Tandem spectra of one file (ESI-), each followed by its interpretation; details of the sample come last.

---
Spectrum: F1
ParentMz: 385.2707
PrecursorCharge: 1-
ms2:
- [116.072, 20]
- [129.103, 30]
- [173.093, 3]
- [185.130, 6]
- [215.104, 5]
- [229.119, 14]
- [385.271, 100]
Ion formula C20H37N2O5-; adduct and structure open. Class: Carboxylic acids and derivatives.

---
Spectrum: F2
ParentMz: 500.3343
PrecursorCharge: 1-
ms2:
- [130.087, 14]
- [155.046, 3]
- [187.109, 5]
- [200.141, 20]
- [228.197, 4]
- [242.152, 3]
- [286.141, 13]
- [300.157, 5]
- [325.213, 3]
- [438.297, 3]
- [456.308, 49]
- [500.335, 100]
Likely formula C25H47N3O7 ([M-H]-, ion C25H46N3O7-).

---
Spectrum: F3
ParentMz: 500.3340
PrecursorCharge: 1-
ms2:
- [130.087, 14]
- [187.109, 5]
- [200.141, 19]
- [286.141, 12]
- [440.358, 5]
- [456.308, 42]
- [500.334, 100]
Likely formula C25H47N3O7 ([M-H]-, ion C25H46N3O7-).

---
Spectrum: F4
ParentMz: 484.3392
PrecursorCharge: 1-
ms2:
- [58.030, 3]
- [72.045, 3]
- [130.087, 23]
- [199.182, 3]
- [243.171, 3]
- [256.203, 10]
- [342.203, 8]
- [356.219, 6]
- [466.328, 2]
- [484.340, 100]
Likely formula C25H47N3O6 ([M-H]-, ion C25H46N3O6-).

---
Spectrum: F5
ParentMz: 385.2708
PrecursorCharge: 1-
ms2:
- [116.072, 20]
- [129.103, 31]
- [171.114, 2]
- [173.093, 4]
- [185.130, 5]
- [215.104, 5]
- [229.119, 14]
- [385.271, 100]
Ion formula C20H37N2O5-; adduct and structure open.
